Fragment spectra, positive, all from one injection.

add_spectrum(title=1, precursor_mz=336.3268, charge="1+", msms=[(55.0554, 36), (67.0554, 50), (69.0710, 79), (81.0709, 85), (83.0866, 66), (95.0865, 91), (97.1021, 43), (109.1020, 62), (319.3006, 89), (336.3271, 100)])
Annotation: The ion is C22H42NO+. Confidence 0.99. tR 335 s.
Annotated peaks: 55.0554: C4H7+ | 67.0554: C5H7+ | 69.0710: C5H9+ | 81.0709: C6H9+ | 83.0866: C6H11+ | 95.0865: C7H11+ | 97.1021: C7H13+ | 109.1020: C8H13+ | 319.3006: C22H39O+ (NH3 lost) | 336.3271: C22H42NO+ (precursor)

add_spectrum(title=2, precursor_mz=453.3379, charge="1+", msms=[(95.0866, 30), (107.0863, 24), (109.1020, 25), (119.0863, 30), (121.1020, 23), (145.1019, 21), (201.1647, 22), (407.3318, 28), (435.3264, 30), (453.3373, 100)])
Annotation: The ion is C30H45O3+. Likely class: Prenol lipids. Confidence 1.00. tR 343 s.
Annotated peaks: 95.0866: C7H11+ | 107.0863: C8H11+ | 109.1020: C8H13+ | 119.0863: C9H11+ | 145.1019: C11H13+ | 201.1647: C15H21+ | 407.3318: C29H43O+ (CH2O2 lost) | 435.3264: C30H43O2+ (H2O lost) | 453.3373: C30H45O3+ (precursor)

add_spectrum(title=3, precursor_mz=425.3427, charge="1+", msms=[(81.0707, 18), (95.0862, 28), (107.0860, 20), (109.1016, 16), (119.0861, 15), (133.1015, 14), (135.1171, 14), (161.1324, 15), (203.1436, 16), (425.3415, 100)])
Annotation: The ion is C29H45O2+. Confidence 0.99. tR 351 s.
Annotated peaks: 81.0707: C6H9+ | 95.0862: C7H11+ | 107.0860: C8H11+ | 109.1016: C8H13+ | 119.0861: C9H11+ | 133.1015: C10H13+ | 135.1171: C10H15+ | 161.1324: C12H17+ | 203.1436: C14H19O+ | 425.3415: C29H45O2+ (precursor)

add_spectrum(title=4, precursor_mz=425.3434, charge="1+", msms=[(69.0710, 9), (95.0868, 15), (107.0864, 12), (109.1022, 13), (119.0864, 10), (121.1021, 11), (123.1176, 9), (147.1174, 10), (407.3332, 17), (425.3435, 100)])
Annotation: The ion is C29H45O2+. Confidence 1.00. tR 342 s.
Annotated peaks: 69.0710: C5H9+ | 95.0868: C7H11+ | 107.0864: C8H11+ | 109.1022: C8H13+ | 119.0864: C9H11+ | 123.1176: C9H15+ | 147.1174: C11H15+ | 407.3332: C29H43O+ (H2O lost) | 425.3435: C29H45O2+ (precursor)

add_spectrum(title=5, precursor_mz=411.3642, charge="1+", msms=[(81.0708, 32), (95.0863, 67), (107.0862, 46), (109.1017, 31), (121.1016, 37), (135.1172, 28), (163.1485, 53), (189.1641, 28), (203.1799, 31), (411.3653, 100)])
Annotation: The ion is C29H47O+. Likely class: Prenol lipids. Confidence 1.00. tR 345 s.
Annotated peaks: 81.0708: C6H9+ | 95.0863: C7H11+ | 107.0862: C8H11+ | 109.1017: C8H13+ | 135.1172: C10H15+ | 163.1485: C12H19+ | 189.1641: C14H21+ | 203.1799: C15H23+ | 411.3653: C29H47O+ (precursor)

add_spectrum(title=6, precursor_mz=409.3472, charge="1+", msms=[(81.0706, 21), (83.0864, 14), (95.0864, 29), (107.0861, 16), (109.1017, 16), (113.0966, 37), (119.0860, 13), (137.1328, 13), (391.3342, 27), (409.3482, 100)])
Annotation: The ion is C29H45O+. Confidence 1.00. tR 355 s.
Annotated peaks: 81.0706: C6H9+ | 83.0864: C6H11+ | 95.0864: C7H11+ | 107.0861: C8H11+ | 109.1017: C8H13+ | 113.0966: C7H13O+ | 119.0860: C9H11+ | 137.1328: C10H17+ | 409.3482: C29H45O+ (precursor)

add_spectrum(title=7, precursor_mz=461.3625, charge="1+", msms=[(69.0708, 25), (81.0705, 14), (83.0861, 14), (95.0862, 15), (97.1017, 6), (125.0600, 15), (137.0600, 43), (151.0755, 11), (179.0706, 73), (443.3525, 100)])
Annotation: The ion is C29H49O4+. Confidence 1.00. tR 349 s.
Annotated peaks: 69.0708: C5H9+ | 81.0705: C6H9+ | 83.0861: C6H11+ | 95.0862: C7H11+ | 97.1017: C7H13+ | 125.0600: C7H9O2+ | 137.0600: C8H9O2+ | 151.0755: C9H11O2+ | 179.0706: C10H11O3+ | 443.3525: C29H47O3+ (H2O lost)

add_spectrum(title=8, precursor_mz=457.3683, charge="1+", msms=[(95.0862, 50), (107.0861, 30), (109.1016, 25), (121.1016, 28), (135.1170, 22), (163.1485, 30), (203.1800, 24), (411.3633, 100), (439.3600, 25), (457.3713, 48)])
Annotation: C30H49O3+; most likely C30H48O3 as [M+H]+. No structure assigned. Likely class: Prenol lipids. Confidence 0.96. tR 351 s.
Candidates for C30H48O3 [M+H]+, with the chance of each: Oleanolic acid, CC1(C)CCC2(C(=O)O)CCC3(C)C(=CCC4C5(C)CCC(O)C(C)(C)C5CCC43C)C2C1, p=0.30 | Ursolic acid, CC1CCC2(C(=O)O)CCC3(C)C(=CCC4C5(C)CCC(O)C(C)(C)C5CCC43C)C2C1C, p=0.15 | CC(C)=C1CCC2(C(=O)O)CCC3(C)C(CCC4C5(C)CCC(O)C(C)(C)C5CCC43C)C12, p=0.08 | 28-oxoallobetulin, CC1(C)CCC23CCC4(C)C(CCC5C6(C)CCC(O)C(C)(C)C6CCC54C)C2C1OC3=O, p=0.04 | Maprounic acid, CC1(C)CCC2(C(=O)O)CC=C3C(C)(CCC4C3(C)CCC3C(C)(C)C(O)CCC43C)C2C1, p=0.03 | other, p=0.40
Annotated peaks: 95.0862: C7H11+ | 107.0861: C8H11+ | 109.1016: C8H13+ | 135.1170: C10H15+ | 163.1485: C12H19+ | 203.1800: C15H23+ | 411.3633: C29H47O+ (CH2O2 lost) | 439.3600: C30H47O2+ (H2O lost) | 457.3713: C30H49O3+ (precursor)

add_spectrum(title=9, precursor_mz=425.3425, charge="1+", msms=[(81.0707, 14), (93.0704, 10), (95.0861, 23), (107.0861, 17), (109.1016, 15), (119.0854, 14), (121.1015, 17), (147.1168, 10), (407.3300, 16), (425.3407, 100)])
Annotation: The ion is C29H45O2+. Confidence 0.90. tR 348 s.
Annotated peaks: 81.0707: C6H9+ | 93.0704: C7H9+ | 95.0861: C7H11+ | 107.0861: C8H11+ | 109.1016: C8H13+ | 119.0854: C9H11+ | 147.1168: C11H15+ | 407.3300: C29H43O+ (H2O lost) | 425.3407: C29H45O2+ (precursor)

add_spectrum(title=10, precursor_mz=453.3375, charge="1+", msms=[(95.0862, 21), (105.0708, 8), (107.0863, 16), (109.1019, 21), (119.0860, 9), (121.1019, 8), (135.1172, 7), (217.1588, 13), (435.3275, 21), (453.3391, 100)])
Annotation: The ion is C30H45O3+. Confidence 1.00. tR 333 s.
Annotated peaks: 95.0862: C7H11+ | 105.0708: C8H9+ | 107.0863: C8H11+ | 109.1019: C8H13+ | 119.0860: C9H11+ | 135.1172: C10H15+ | 217.1588: C15H21O+ | 435.3275: C30H43O2+ (H2O lost) | 453.3391: C30H45O3+ (precursor)

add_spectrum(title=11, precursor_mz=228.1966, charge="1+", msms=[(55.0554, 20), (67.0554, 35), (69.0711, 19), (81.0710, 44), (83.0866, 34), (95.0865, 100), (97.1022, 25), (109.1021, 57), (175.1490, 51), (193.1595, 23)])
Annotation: The ion is C13H26NO2+. Confidence 1.00. tR 337 s.
Annotated peaks: 55.0554: C4H7+ | 67.0554: C5H7+ | 69.0711: C5H9+ | 81.0710: C6H9+ | 83.0866: C6H11+ | 95.0865: C7H11+ | 97.1022: C7H13+ | 109.1021: C8H13+ | 175.1490: C13H19+ (2 H2O + NH3 lost) | 193.1595: C13H21O+ (H2O + NH3 lost)

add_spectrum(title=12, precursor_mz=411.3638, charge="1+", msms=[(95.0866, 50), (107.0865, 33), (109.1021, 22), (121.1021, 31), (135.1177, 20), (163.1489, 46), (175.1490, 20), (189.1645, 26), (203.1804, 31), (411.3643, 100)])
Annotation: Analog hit: Katonic acid methyl ester | COC(=O)C1(C)CCC2(C)CCC3(C)C(=CCC4C5(C)CCC(O)C(C)(C)C5CCC43C)C2C1 | [M+H-H2O]+ | delta -42.0106 | -C2H2O. Ion formula C29H47O+. tR 343 s.
Annotated peaks: 95.0866: C7H11+ | 107.0865: C8H11+ | 109.1021: C8H13+ | 135.1177: C10H15+ | 163.1489: C12H19+ | 175.1490: C13H19+ | 189.1645: C14H21+ | 203.1804: C15H23+ | 411.3643: C29H47O+ (precursor)

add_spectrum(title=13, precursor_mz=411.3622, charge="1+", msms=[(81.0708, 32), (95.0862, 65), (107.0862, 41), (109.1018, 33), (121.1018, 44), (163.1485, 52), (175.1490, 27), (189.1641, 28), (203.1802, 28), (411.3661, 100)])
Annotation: The ion is C29H47O+. Likely class: Prenol lipids. Confidence 1.00. tR 348 s.
Annotated peaks: 81.0708: C6H9+ | 95.0862: C7H11+ | 107.0862: C8H11+ | 109.1018: C8H13+ | 163.1485: C12H19+ | 175.1490: C13H19+ | 189.1641: C14H21+ | 203.1802: C15H23+ | 411.3661: C29H47O+ (precursor)

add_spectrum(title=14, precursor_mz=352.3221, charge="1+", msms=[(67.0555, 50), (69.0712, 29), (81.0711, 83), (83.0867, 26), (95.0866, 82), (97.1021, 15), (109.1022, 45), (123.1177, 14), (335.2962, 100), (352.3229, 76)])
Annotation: The ion is C22H42NO2+. Likely class: Fatty Acyls. Confidence 1.00. tR 340 s.
Annotated peaks: 67.0555: C5H7+ | 69.0712: C5H9+ | 81.0711: C6H9+ | 83.0867: C6H11+ | 95.0866: C7H11+ | 97.1021: C7H13+ | 109.1022: C8H13+ | 123.1177: C9H15+ | 335.2962: C22H39O2+ (NH3 lost) | 352.3229: C22H42NO2+ (precursor)

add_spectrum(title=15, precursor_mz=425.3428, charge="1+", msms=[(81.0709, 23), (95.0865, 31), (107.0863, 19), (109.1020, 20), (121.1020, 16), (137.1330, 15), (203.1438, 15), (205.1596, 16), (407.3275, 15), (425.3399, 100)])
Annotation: The ion is C29H45O2+. Confidence 0.99. tR 338 s.
Annotated peaks: 81.0709: C6H9+ | 95.0865: C7H11+ | 107.0863: C8H11+ | 109.1020: C8H13+ | 137.1330: C10H17+ | 203.1438: C14H19O+ | 205.1596: C14H21O+ | 425.3399: C29H45O2+ (precursor)

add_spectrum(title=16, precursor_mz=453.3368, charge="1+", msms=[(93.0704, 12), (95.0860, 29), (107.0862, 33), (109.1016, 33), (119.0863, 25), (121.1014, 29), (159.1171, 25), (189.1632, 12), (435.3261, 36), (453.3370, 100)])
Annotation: The ion is C30H45O3+. Confidence 1.00. tR 346 s.
Annotated peaks: 93.0704: C7H9+ | 95.0860: C7H11+ | 107.0862: C8H11+ | 109.1016: C8H13+ | 119.0863: C9H11+ | 159.1171: C12H15+ | 435.3261: C30H43O2+ (H2O lost) | 453.3370: C30H45O3+ (precursor)

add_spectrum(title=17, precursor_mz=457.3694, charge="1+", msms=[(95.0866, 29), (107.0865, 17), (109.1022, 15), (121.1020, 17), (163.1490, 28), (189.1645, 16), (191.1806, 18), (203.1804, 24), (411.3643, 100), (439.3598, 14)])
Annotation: C30H49O3+; most likely C30H48O3 as [M+H]+. No structure assigned. Confidence 0.97. tR 342 s.
Candidates for C30H48O3 [M+H]+, with the chance of each: Oleanolic acid, CC1(C)CCC2(C(=O)O)CCC3(C)C(=CCC4C5(C)CCC(O)C(C)(C)C5CCC43C)C2C1, p=0.30 | Ursolic acid, CC1CCC2(C(=O)O)CCC3(C)C(=CCC4C5(C)CCC(O)C(C)(C)C5CCC43C)C2C1C, p=0.15 | CC(C)=C1CCC2(C(=O)O)CCC3(C)C(CCC4C5(C)CCC(O)C(C)(C)C5CCC43C)C12, p=0.08 | 28-oxoallobetulin, CC1(C)CCC23CCC4(C)C(CCC5C6(C)CCC(O)C(C)(C)C6CCC54C)C2C1OC3=O, p=0.04 | Maprounic acid, CC1(C)CCC2(C(=O)O)CC=C3C(C)(CCC4C3(C)CCC3C(C)(C)C(O)CCC43C)C2C1, p=0.03 | other, p=0.40
Annotated peaks: 95.0866: C7H11+ | 107.0865: C8H11+ | 109.1022: C8H13+ | 163.1490: C12H19+ | 189.1645: C14H21+ | 191.1806: C14H23+ | 203.1804: C15H23+ | 411.3643: C29H47O+ (CH2O2 lost) | 439.3598: C30H47O2+ (H2O lost)

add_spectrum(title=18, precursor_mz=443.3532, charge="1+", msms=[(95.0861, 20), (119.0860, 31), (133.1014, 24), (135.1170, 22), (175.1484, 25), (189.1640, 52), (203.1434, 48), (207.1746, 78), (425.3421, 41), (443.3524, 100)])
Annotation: Level 3: related to the [M+H-2H2O]+ ion of Protopanaxatriol, CC(C)=CCCC(C)(O)C1CCC2(C)C1C(O)CC1C3(C)CCC(O)C(C)(C)C3C(O)CC12C, with +O -CH2 (+1.9793 Da). Ion formula C29H47O3+. The link is tentative. tR 355 s.
Annotated peaks: 95.0861: C7H11+ | 119.0860: C9H11+ | 133.1014: C10H13+ | 135.1170: C10H15+ | 175.1484: C13H19+ | 189.1640: C14H21+ | 203.1434: C14H19O+ | 207.1746: C14H23O+ | 425.3421: C29H45O2+ (H2O lost) | 443.3524: C29H47O3+ (precursor)

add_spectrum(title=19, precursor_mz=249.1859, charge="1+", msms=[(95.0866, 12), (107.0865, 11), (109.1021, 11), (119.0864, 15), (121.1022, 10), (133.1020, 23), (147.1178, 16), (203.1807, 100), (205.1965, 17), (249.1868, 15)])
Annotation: The ion is C16H25O2+. Confidence 1.00. tR 343 s.
Annotated peaks: 95.0866: C7H11+ | 107.0865: C8H11+ | 109.1021: C8H13+ | 119.0864: C9H11+ | 133.1020: C10H13+ | 147.1178: C11H15+ | 203.1807: C15H23+ (CH2O2 lost) | 205.1965: C15H25+ (CO2 lost) | 249.1868: C16H25O2+ (precursor)

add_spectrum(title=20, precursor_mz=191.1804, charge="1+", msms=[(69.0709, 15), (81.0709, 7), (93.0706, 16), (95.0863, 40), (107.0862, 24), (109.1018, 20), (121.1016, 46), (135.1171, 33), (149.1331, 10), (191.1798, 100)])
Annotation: The ion is C14H23+. Confidence 1.00. tR 345 s.
Annotated peaks: 69.0709: C5H9+ | 81.0709: C6H9+ | 93.0706: C7H9+ (C7H14 lost) | 95.0863: C7H11+ (C7H12 lost) | 107.0862: C8H11+ (C6H12 lost) | 109.1018: C8H13+ (C6H10 lost) | 135.1171: C10H15+ (C4H8 lost) | 149.1331: C11H17+ (C3H6 lost) | 191.1798: C14H23+ (precursor)

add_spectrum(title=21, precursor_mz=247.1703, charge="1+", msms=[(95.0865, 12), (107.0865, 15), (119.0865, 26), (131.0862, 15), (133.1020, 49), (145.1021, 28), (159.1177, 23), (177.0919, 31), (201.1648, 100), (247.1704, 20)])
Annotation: The ion is C16H23O2+. Confidence 1.00. tR 344 s.
Annotated peaks: 95.0865: C7H11+ | 107.0865: C8H11+ | 119.0865: C9H11+ | 131.0862: C10H11+ | 133.1020: C10H13+ | 145.1021: C11H13+ | 159.1177: C12H15+ (C4H8O2 lost) | 177.0919: C11H13O2+ (C5H10 lost) | 201.1648: C15H21+ (CH2O2 lost) | 247.1704: C16H23O2+ (precursor)

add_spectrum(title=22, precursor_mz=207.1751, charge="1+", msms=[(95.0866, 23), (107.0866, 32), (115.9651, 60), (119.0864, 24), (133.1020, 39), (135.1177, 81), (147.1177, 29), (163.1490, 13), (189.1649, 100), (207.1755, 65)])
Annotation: The ion is C14H23O+. Confidence 1.00. tR 343 s.
Annotated peaks: 95.0866: C7H11+ | 107.0866: C8H11+ | 119.0864: C9H11+ (C5H12O lost) | 133.1020: C10H13+ (C4H10O lost) | 135.1177: C10H15+ (C4H8O lost) | 147.1177: C11H15+ (C3H8O lost) | 163.1490: C12H19+ (C2H4O lost) | 189.1649: C14H21+ (H2O lost) | 207.1755: C14H23O+ (precursor)

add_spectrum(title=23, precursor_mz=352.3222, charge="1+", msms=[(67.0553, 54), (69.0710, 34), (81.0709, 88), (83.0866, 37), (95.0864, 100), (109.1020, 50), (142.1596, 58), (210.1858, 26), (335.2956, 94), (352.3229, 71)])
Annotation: The ion is C22H42NO2+. Confidence 0.93. tR 336 s.
Annotated peaks: 67.0553: C5H7+ | 69.0710: C5H9+ | 81.0709: C6H9+ | 83.0866: C6H11+ | 95.0864: C7H11+ | 109.1020: C8H13+ | 142.1596: C9H20N+ | 210.1858: C13H24NO+ | 335.2956: C22H39O2+ (NH3 lost) | 352.3229: C22H42NO2+ (precursor)

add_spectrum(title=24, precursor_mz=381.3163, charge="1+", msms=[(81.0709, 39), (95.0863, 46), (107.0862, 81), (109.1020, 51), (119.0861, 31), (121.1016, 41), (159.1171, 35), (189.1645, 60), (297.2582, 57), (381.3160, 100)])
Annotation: The ion is C27H41O+. Confidence 0.96. tR 351 s.
Annotated peaks: 81.0709: C6H9+ | 95.0863: C7H11+ | 107.0862: C8H11+ | 109.1020: C8H13+ | 119.0861: C9H11+ | 159.1171: C12H15+ | 189.1645: C14H21+ | 297.2582: C22H33+ (C5H8O lost) | 381.3160: C27H41O+ (precursor)

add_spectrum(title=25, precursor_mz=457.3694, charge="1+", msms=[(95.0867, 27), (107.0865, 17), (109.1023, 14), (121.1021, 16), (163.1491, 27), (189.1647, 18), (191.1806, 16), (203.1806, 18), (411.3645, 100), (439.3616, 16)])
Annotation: C30H49O3+; most likely C30H48O3 as [M+H]+. No structure assigned. Confidence 0.97. tR 344 s.
Candidates for C30H48O3 [M+H]+, with the chance of each: Oleanolic acid, CC1(C)CCC2(C(=O)O)CCC3(C)C(=CCC4C5(C)CCC(O)C(C)(C)C5CCC43C)C2C1, p=0.30 | Ursolic acid, CC1CCC2(C(=O)O)CCC3(C)C(=CCC4C5(C)CCC(O)C(C)(C)C5CCC43C)C2C1C, p=0.15 | CC(C)=C1CCC2(C(=O)O)CCC3(C)C(CCC4C5(C)CCC(O)C(C)(C)C5CCC43C)C12, p=0.08 | 28-oxoallobetulin, CC1(C)CCC23CCC4(C)C(CCC5C6(C)CCC(O)C(C)(C)C6CCC54C)C2C1OC3=O, p=0.04 | Maprounic acid, CC1(C)CCC2(C(=O)O)CC=C3C(C)(CCC4C3(C)CCC3C(C)(C)C(O)CCC43C)C2C1, p=0.03 | other, p=0.40
Annotated peaks: 95.0867: C7H11+ | 107.0865: C8H11+ | 109.1023: C8H13+ | 163.1491: C12H19+ | 189.1647: C14H21+ | 191.1806: C14H23+ | 203.1806: C15H23+ | 411.3645: C29H47O+ (CH2O2 lost) | 439.3616: C30H47O2+ (H2O lost)

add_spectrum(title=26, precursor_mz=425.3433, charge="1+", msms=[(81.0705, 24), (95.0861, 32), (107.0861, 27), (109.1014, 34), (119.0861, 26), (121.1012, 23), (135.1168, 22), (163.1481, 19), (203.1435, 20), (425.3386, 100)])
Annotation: Unassigned. tR 356 s.

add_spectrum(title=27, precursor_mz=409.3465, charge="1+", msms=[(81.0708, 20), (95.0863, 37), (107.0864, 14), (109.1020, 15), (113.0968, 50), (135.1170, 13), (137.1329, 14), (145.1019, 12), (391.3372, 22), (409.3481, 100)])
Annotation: The ion is C29H45O+. Confidence 1.00. tR 353 s.
Annotated peaks: 81.0708: C6H9+ | 95.0863: C7H11+ | 107.0864: C8H11+ | 109.1020: C8H13+ | 113.0968: C7H13O+ | 135.1170: C10H15+ | 137.1329: C10H17+ | 145.1019: C11H13+ | 391.3372: C29H43+ (H2O lost) | 409.3481: C29H45O+ (precursor)

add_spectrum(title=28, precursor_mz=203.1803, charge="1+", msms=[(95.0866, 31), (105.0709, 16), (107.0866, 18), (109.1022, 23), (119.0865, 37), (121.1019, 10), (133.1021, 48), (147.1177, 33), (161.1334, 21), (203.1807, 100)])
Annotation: The ion is C15H23+. Confidence 1.00. tR 343 s.
Annotated peaks: 95.0866: C7H11+ | 105.0709: C8H9+ (C7H14 lost) | 107.0866: C8H11+ (C7H12 lost) | 109.1022: C8H13+ (C7H10 lost) | 119.0865: C9H11+ (C6H12 lost) | 133.1021: C10H13+ (C5H10 lost) | 147.1177: C11H15+ (C4H8 lost) | 161.1334: C12H17+ (C3H6 lost) | 203.1807: C15H23+ (precursor)

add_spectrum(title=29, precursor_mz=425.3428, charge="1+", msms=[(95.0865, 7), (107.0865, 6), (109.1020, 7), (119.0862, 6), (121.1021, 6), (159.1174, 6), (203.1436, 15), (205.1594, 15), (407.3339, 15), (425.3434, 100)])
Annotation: The ion is C29H45O2+. Confidence 1.00. tR 335 s.
Annotated peaks: 95.0865: C7H11+ | 107.0865: C8H11+ | 109.1020: C8H13+ | 119.0862: C9H11+ | 159.1174: C12H15+ | 203.1436: C14H19O+ | 205.1594: C14H21O+ | 407.3339: C29H43O+ (H2O lost) | 425.3434: C29H45O2+ (precursor)

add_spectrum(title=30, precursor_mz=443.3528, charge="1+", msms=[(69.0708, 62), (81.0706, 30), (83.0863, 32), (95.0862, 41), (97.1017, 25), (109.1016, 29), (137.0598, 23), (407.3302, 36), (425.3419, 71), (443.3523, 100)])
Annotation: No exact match. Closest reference: cholestan-6-oxo-3,5-diol (LMST01010126), CC(C)CCCC(C)C1CCC2C3CC(=O)C4(O)CC(O)CCC4(C)C3CCC12C ([M+H-H2O]+ 401.3414), shifted by +42.0106 (+C2H2O). That gives C29H47O3+. The formula is firmer than the structure. tR 347 s.
Annotated peaks: 69.0708: C5H9+ | 81.0706: C6H9+ | 83.0863: C6H11+ | 95.0862: C7H11+ | 97.1017: C7H13+ | 109.1016: C8H13+ | 407.3302: C29H43O+ (2 H2O lost) | 425.3419: C29H45O2+ (H2O lost) | 443.3523: C29H47O3+ (precursor)

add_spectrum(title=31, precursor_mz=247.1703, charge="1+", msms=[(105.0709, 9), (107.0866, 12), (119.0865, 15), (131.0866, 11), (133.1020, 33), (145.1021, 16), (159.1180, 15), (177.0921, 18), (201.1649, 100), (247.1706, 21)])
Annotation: The ion is C16H23O2+. Confidence 1.00. tR 342 s.
Annotated peaks: 105.0709: C8H9+ | 107.0866: C8H11+ | 119.0865: C9H11+ | 131.0866: C10H11+ | 133.1020: C10H13+ | 145.1021: C11H13+ | 159.1180: C12H15+ (C4H8O2 lost) | 177.0921: C11H13O2+ (C5H10 lost) | 201.1649: C15H21+ (CH2O2 lost) | 247.1706: C16H23O2+ (precursor)

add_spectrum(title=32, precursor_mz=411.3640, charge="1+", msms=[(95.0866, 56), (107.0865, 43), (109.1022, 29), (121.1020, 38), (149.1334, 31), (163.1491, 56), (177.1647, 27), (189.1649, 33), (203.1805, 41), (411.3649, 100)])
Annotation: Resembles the [M+H-H2O]+ spectrum of Katonic acid methyl ester (COC(=O)C1(C)CCC2(C)CCC3(C)C(=CCC4C5(C)CCC(O)C(C)(C)C5CCC43C)C2C1, m/z 453.3727); the precursor differs by -C2H2O. Ion formula C29H47O+. tR 340 s.
Annotated peaks: 95.0866: C7H11+ | 107.0865: C8H11+ | 109.1022: C8H13+ | 149.1334: C11H17+ | 163.1491: C12H19+ | 177.1647: C13H21+ | 189.1649: C14H21+ | 203.1805: C15H23+ | 411.3649: C29H47O+ (precursor)

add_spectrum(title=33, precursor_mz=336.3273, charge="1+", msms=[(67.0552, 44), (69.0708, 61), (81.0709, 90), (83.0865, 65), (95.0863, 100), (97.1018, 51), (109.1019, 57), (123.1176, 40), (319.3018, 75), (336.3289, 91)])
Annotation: The ion is C22H42NO+. Confidence 0.99. tR 338 s.
Annotated peaks: 67.0552: C5H7+ | 69.0708: C5H9+ | 81.0709: C6H9+ | 83.0865: C6H11+ | 95.0863: C7H11+ | 97.1018: C7H13+ | 109.1019: C8H13+ | 123.1176: C9H15+ | 319.3018: C22H39O+ (NH3 lost) | 336.3289: C22H42NO+ (precursor)

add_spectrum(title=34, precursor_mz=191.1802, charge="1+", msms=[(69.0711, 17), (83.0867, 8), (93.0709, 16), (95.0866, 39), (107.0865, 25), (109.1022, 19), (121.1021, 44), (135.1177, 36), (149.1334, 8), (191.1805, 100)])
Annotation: The ion is C14H23+. Confidence 1.00. tR 342 s.
Annotated peaks: 69.0711: C5H9+ | 83.0867: C6H11+ | 93.0709: C7H9+ (C7H14 lost) | 95.0866: C7H11+ (C7H12 lost) | 107.0865: C8H11+ (C6H12 lost) | 109.1022: C8H13+ (C6H10 lost) | 135.1177: C10H15+ (C4H8 lost) | 149.1334: C11H17+ (C3H6 lost) | 191.1805: C14H23+ (precursor)

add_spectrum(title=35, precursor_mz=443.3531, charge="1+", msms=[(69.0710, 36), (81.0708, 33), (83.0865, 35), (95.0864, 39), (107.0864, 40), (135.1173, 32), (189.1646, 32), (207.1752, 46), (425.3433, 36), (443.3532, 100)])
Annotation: Level 3: related to the [M+H-2H2O]+ ion of Protopanaxatriol, CC(C)=CCCC(C)(O)C1CCC2(C)C1C(O)CC1C3(C)CCC(O)C(C)(C)C3C(O)CC12C, with +O -CH2 (+1.9793 Da). That gives C29H47O3+. The scaffold is a hypothesis. tR 352 s.
Annotated peaks: 69.0710: C5H9+ | 81.0708: C6H9+ | 83.0865: C6H11+ | 95.0864: C7H11+ | 107.0864: C8H11+ | 135.1173: C10H15+ | 189.1646: C14H21+ | 207.1752: C14H23O+ | 425.3433: C29H45O2+ (H2O lost) | 443.3532: C29H47O3+ (precursor)

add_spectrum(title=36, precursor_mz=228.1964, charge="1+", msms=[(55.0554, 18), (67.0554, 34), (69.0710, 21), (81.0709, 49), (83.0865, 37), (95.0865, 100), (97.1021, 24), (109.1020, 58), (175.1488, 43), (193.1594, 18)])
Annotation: The ion is C13H26NO2+. Confidence 1.00. tR 335 s.
Annotated peaks: 55.0554: C4H7+ | 67.0554: C5H7+ | 69.0710: C5H9+ | 81.0709: C6H9+ | 83.0865: C6H11+ | 95.0865: C7H11+ | 97.1021: C7H13+ | 109.1020: C8H13+ | 175.1488: C13H19+ (2 H2O + NH3 lost) | 193.1594: C13H21O+ (H2O + NH3 lost)

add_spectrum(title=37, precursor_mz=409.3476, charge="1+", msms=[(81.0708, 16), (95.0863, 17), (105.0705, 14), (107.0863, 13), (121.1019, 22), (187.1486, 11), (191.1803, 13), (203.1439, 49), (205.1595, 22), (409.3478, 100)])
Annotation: The ion is C29H45O+. Confidence 1.00. tR 336 s.
Annotated peaks: 81.0708: C6H9+ | 95.0863: C7H11+ | 105.0705: C8H9+ | 107.0863: C8H11+ | 187.1486: C14H19+ | 191.1803: C14H23+ | 203.1439: C14H19O+ | 205.1595: C14H21O+ | 409.3478: C29H45O+ (precursor)

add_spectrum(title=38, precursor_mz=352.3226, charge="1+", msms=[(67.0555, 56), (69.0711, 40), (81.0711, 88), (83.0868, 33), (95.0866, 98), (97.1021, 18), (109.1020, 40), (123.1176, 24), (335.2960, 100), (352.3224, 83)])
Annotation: The ion is C22H42NO2+. Confidence 1.00. tR 343 s.
Annotated peaks: 67.0555: C5H7+ | 69.0711: C5H9+ | 81.0711: C6H9+ | 83.0868: C6H11+ | 95.0866: C7H11+ | 97.1021: C7H13+ | 109.1020: C8H13+ | 123.1176: C9H15+ | 335.2960: C22H39O2+ (NH3 lost) | 352.3224: C22H42NO2+ (precursor)

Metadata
Species: Tabernaemontana coffeoides
Mass spectrometer: Q Exactive
Preparation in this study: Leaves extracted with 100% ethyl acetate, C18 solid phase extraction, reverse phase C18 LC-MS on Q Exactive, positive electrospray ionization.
Sample: extract: ethyl acetate (100%); material: leaves; method: Q Exactive, reverse phase C18, ESI positive
Title: sdiv ecometabolomics toydataset
Keywords: ecometabolomics
